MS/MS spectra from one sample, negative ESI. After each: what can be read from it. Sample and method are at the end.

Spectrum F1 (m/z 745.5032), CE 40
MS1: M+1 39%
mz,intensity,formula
78.9579,20,O3P-
92.8736,4,
123.9599,3,
152.9951,19,C3H6O5P-
168.9834,3,
181.2162,3,
255.2327,43,
279.2330,100,
281.2511,7,
282.2540,6,
300.9920,19,
619.4955,4,
664.5992,3,
745.5016,16,C40H74O10P- (precursor)
Interpretation: [M-H]- of PG 16:0_18:2, C40H75O10P (rule-based lipid annotation). Double-bond positions are not determined. Elutes at 9.1 min.

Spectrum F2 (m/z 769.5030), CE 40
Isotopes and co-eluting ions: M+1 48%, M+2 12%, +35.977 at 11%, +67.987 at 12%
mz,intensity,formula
78.9580,12,O3P-
152.9949,12,C3H6O5P-
279.2010,3,
279.2331,100,
280.2364,15,
281.2489,27,
282.2523,17,
300.9762,11,
301.0176,4,
336.2741,2,
710.2056,4,
Interpretation: phosphatidylglycerol (or its isomer BMP); PG 18:2_18:2; C42H75O10P; [M-H]-. Double-bond positions are not determined. Elutes at 8.5 min.

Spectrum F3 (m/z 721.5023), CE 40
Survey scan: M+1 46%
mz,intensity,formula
152.9954,10,C3H6O5P-
193.7937,7,
255.2330,100,
300.9763,29,
301.0169,14,
370.1616,6,
460.8458,7,
517.8368,6,
633.6921,7,
709.9600,13,
721.5104,21,
Interpretation: Head-group and chain ions give phosphatidylglycerol (or its isomer BMP): PG 16:0_16:0, C38H75O10P, [M-H]-. Elutes at 9.8 min.

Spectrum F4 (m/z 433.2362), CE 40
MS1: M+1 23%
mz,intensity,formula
78.9579,44,O3P-
96.9686,4,H2O4P-
152.9950,100,C3H6O5P-
171.0058,3,
300.9862,6,
433.2367,29,C21H38O7P- (precursor)
Interpretation: Ion formula C21H38O7P-; adduct and structure open. Elutes at 9.0 min.

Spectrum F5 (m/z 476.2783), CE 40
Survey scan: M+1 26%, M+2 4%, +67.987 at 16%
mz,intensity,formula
52.9191,3,
78.9579,65,O3P-
96.9685,6,H2O4P-
140.0119,3,C2H7NO4P-
152.9949,16,C3H6O5P-
171.0057,18,C3H8O6P-
196.0380,4,
279.2329,43,
300.9622,1,
301.0048,4,
402.2444,1,
476.2784,100,C23H43NO7P- (precursor)
Interpretation: Lipid: LPE 18:2 (C23H44NO7P, [M-H]-). Elutes at 9.1 min.

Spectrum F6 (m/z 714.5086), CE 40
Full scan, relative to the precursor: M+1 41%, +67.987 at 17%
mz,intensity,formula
78.9578,14,O3P-
93.0596,2,
140.0121,6,
152.9948,10,C3H6O5P-
255.2328,62,
279.2331,100,
300.9912,12,
452.2843,5,
710.6976,2,
714.5083,25,C39H73NO8P- (precursor)
Interpretation: PE 16:0_18:2, C39H74NO8P, [M-H]-; phosphatidylethanolamine by its class-specific fragments. Elutes at 9.6 min.

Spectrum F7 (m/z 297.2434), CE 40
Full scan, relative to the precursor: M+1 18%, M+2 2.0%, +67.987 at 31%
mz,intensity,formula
92.9276,1,
132.9821,1,
149.0102,1,
160.9775,2,
169.1220,2,C10H17O2- (loss of C8H16O)
183.0112,6,
183.1383,16,C11H19O2- (loss of C7H14O)
184.0190,2,
228.9926,1,
229.1833,1,
256.9876,1,
276.9930,1,
279.2323,8,C18H31O2- (loss of H2O)
297.2432,100,C18H33O3- (precursor)
Interpretation: Ion formula C18H33O3-; adduct and structure open. Elutes at 8.1 min.

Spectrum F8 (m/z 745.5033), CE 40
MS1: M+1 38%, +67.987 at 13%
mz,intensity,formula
78.9578,16,O3P-
96.9691,3,
149.8507,2,
152.9951,15,C3H6O5P-
213.7688,5,
255.2331,45,
279.2009,4,
279.2330,100,
281.2526,8,
282.2557,9,
301.0010,9,
575.7352,2,
745.5022,19,C40H74O10P- (precursor)
Interpretation: [M-H]- of PG 16:0_18:2, C40H75O10P (rule-based lipid annotation). Elutes at 8.6 min.

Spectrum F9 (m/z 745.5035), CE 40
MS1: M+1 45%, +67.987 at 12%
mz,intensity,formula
78.9588,16,O3P-
152.9953,15,C3H6O5P-
170.2084,2,
171.0077,3,
213.7645,25,
255.2052,2,
255.2328,51,
279.2008,4,
279.2329,100,
281.2501,10,
282.2574,7,
300.9963,12,
513.5620,2,
745.5056,19,C40H74O10P- (precursor)
Interpretation: Lipid: PG 16:0_18:2 (C40H75O10P, [M-H]-). Elutes at 8.4 min.

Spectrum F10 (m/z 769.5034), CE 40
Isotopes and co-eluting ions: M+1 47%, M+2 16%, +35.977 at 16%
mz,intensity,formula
78.9579,9,O3P-
152.9946,10,C3H6O5P-
175.1034,2,
255.2356,2,
279.2009,3,
279.2330,100,
280.2402,8,
281.2487,13,
282.2550,8,
297.9980,2,
300.9712,9,
301.0150,8,
710.1832,5,
769.5119,4,
Interpretation: Head-group and chain ions give phosphatidylglycerol (or its isomer BMP): PG 18:2_18:2, C42H75O10P, [M-H]-. Elutes at 8.2 min.

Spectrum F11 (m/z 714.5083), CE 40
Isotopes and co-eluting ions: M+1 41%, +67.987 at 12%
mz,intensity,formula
78.9580,16,O3P-
134.0361,2,
152.9968,6,
235.0079,2,
255.2044,3,
255.2330,100,
279.2329,83,
285.9567,3,
301.0022,12,
452.2799,4,
485.4700,3,
569.1838,3,
711.0130,4,
714.5115,33,C39H73NO8P- (precursor)
Interpretation: [M-H]- of PE 16:0_18:2, C39H74NO8P (rule-based lipid annotation). Elutes at 9.2 min.

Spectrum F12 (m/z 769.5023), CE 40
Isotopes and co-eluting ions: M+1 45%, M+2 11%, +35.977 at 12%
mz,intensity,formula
78.9579,11,O3P-
152.9949,10,C3H6O5P-
214.9532,14,
214.9788,5,
279.2008,4,
279.2330,100,
280.2377,11,
281.2481,16,C18H33O2-
282.2520,13,
300.9773,5,
Interpretation: Fragments are those of a phosphatidylglycerol (or its isomer BMP). Mass fits PG 18:2_18:2, C42H75O10P, as [M-H]-. Elutes at 8.3 min.

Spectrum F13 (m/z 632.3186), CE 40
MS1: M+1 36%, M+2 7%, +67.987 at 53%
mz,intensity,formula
73.8962,10,
84.0206,13,
112.9845,100,C2H2NaO4-
195.7935,12,
300.9657,24,
301.0073,63,C9H11NaO8P-
Interpretation: Ion formula C28H52NNaO11P-; adduct and structure open. This ion alone may not settle the call. Elutes at 9.1 min.

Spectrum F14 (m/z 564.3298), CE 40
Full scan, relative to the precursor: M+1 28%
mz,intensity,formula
76.9617,13,
78.9583,15,O3P-
112.9856,21,
130.0796,13,
146.0157,13,
203.0862,14,C16H11-
279.2329,93,
301.0013,63,
317.0580,16,
504.3096,100,
Interpretation: LPC 18:2, C26H50NO7P, [M+HCOO]-; lysophosphatidylcholine by its class-specific fragments. Elutes at 9.9 min.

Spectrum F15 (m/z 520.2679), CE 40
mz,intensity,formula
78.9588,34,O3P-
102.0986,4,
112.9847,46,
152.9951,100,C3H6O5P-
171.0079,13,
180.9744,8,
248.9605,24,
300.9861,32,
316.9507,6,
433.2373,29,
520.2748,14,
Interpretation: Ion formula C24H43NO9P-; adduct and structure open. Elutes at 8.7 min.

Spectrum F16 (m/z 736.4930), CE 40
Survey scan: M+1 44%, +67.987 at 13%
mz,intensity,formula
56.0044,2,
70.9546,2,
78.9578,35,O3P-
139.1846,3,
140.0122,3,
152.9948,28,C3H6O5P-
277.2172,44,
279.2002,3,
279.2329,100,
300.9948,19,
709.9215,6,
736.4936,21,C41H71NO8P- (precursor)
Interpretation: Head-group and chain ions give phosphatidylethanolamine: PE 18:2_18:3, C41H72NO8P, [M-H]-. Chain lengths come from the fragments; sn-positions and double-bond positions are open. Elutes at 8.1 min.

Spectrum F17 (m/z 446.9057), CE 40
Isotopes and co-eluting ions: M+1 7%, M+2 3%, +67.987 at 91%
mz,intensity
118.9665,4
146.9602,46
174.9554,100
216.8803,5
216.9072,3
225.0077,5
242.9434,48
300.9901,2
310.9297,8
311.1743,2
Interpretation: No annotation. Elutes at 8.6 min.

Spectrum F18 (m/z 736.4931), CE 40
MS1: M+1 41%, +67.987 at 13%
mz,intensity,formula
78.9578,20,O3P-
140.0121,4,
152.9970,13,
216.0006,13,
216.0274,16,C4H11NO7P-
251.0134,3,
277.2173,47,
279.2007,6,
279.2326,100,
294.9085,4,
301.0028,6,
310.2964,3,
362.8067,3,
736.4910,17,C41H71NO8P- (precursor)
Interpretation: Level 3: PE 18:2_18:3 | C41H72NO8P | [M-H]-. Double-bond positions are not determined. Elutes at 8.3 min.

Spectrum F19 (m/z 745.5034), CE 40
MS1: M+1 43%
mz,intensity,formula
78.9579,16,O3P-
107.0156,2,
152.9948,18,C3H6O5P-
213.7677,25,
255.2328,41,
279.2330,100,
281.2492,3,
282.2570,4,
300.9724,4,
301.0116,4,
485.8948,3,
648.7351,2,
685.6413,3,
745.4979,12,C40H74O10P- (precursor)
Interpretation: [M-H]- of PG 16:0_18:2, C40H75O10P (rule-based lipid annotation). Elutes at 8.2 min.

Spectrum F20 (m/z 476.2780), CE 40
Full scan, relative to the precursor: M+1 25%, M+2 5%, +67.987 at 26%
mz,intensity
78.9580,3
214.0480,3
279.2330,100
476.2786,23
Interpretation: Lipid: LPE 18:2 (C23H44NO7P, [M-H]-). Elutes at 8.8 min.

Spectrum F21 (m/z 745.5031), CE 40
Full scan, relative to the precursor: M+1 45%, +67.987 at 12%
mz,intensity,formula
78.9579,19,O3P-
152.9944,20,C3H6O5P-
213.7546,36,
255.2329,51,
279.2330,100,
281.2525,10,
282.2547,7,
300.9824,11,
745.5028,17,C40H74O10P- (precursor)
Interpretation: Lipid: PG 16:0_18:2 (C40H75O10P, [M-H]-). Elutes at 8.8 min.

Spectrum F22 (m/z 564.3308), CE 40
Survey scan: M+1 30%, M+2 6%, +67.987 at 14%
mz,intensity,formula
56.0337,2,
78.9579,12,O3P-
152.9961,3,
168.0439,2,
216.2607,7,
224.0690,7,C7H15NO5P-
242.0829,2,
279.2007,2,
279.2331,100,
504.3098,84,
Interpretation: Lipid: LPC 18:2 (C26H50NO7P, [M+HCOO]-). Elutes at 9.1 min.

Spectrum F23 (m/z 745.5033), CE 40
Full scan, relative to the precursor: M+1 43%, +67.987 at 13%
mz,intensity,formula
78.9537,5,
78.9578,18,O3P-
98.8812,3,
152.9950,16,C3H6O5P-
171.0073,4,
255.2328,48,
279.2328,100,
281.2538,10,
282.2541,6,
300.9871,15,
307.1758,4,
618.5159,3,
643.0859,4,
745.5016,18,C40H74O10P- (precursor)
Interpretation: Lipid: PG 16:0_18:2 (C40H75O10P, [M-H]-). Elutes at 8.9 min.

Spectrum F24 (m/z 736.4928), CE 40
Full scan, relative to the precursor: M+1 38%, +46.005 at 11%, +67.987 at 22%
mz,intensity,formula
78.9585,16,O3P-
140.0119,9,C2H7NO4P-
220.0918,21,
277.2170,78,
279.2329,100,
297.9610,5,
300.9885,9,
672.0816,6,
736.5015,10,
Interpretation: Level 3: PE 18:2_18:3 | C41H72NO8P | [M-H]-. Elutes at 8.7 min.

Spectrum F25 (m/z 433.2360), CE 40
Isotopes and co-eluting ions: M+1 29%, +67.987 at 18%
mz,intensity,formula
78.9579,33,O3P-
96.9685,5,H2O4P-
152.9949,100,C3H6O5P-
171.0058,4,C3H8O6P-
433.2366,18,C21H38O7P- (precursor)
Interpretation: Ion formula C21H38O7P-; adduct and structure open. Likely class: Glycerophospholipids. Elutes at 9.2 min.

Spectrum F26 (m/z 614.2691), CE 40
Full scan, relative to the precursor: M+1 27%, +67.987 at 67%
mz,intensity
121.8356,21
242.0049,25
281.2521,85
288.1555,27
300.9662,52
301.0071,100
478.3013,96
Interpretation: Unassigned. Elutes at 9.5 min.

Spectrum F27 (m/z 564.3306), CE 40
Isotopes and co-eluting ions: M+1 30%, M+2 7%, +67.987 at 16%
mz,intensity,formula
56.0337,4,
78.9578,10,O3P-
152.9965,2,
168.0440,2,
213.7698,8,
213.7964,11,
224.0688,6,C7H15NO5P-
279.2011,3,
279.2328,77,
300.9786,4,
504.1911,2,
504.2293,2,
504.3098,100,
Interpretation: Fragments are those of a lysophosphatidylcholine. Mass fits LPC 18:2, C26H50NO7P, as [M+HCOO]-. Elutes at 9.5 min.

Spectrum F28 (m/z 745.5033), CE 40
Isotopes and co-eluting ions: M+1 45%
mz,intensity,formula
78.9579,17,O3P-
152.9949,18,C3H6O5P-
153.0088,3,
171.0067,4,
213.7589,7,
255.2331,46,
279.2331,100,
281.2496,5,
301.0029,13,
554.0114,4,
745.4969,17,C40H74O10P- (precursor)
Interpretation: [M-H]- of PG 16:0_18:2, C40H75O10P (rule-based lipid annotation). Elutes at 9.3 min.

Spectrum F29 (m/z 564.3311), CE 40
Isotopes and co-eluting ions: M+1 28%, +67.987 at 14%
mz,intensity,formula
56.0341,6,
78.9584,13,O3P-
100.1252,5,
112.9852,7,
224.0720,7,
279.2328,87,
300.9774,26,
371.4583,6,
504.3098,100,
Interpretation: Fragments are those of a lysophosphatidylcholine. Mass fits LPC 18:2, C26H50NO7P, as [M+HCOO]-. Elutes at 9.7 min.

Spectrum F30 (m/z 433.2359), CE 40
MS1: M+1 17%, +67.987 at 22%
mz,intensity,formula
78.9579,44,O3P-
96.9692,2,
150.9801,2,
152.9745,3,
152.9949,100,C3H6O5P-
160.9759,3,
171.0065,3,
220.0698,2,
220.0963,5,
300.9930,3,
433.2354,32,C21H38O7P- (precursor)
Interpretation: Ion C21H38O7P-, likely [M-H]- of C21H39O7P; structure open. Elutes at 9.5 min.

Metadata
Organism or sample type: Triticum aestivum
Mass spectrometer: Thermo Q Exactive HF-X Orbitrap
Run details: method: negative polarity, C18; material: grain; extract: 80% methanol; strain: Zhengmai 7698; chromatography: Reversed phase; Thermo Hypersil GOLD C18 (100 x 2.1mm, 1.9um); sample source: wheat grains
Title: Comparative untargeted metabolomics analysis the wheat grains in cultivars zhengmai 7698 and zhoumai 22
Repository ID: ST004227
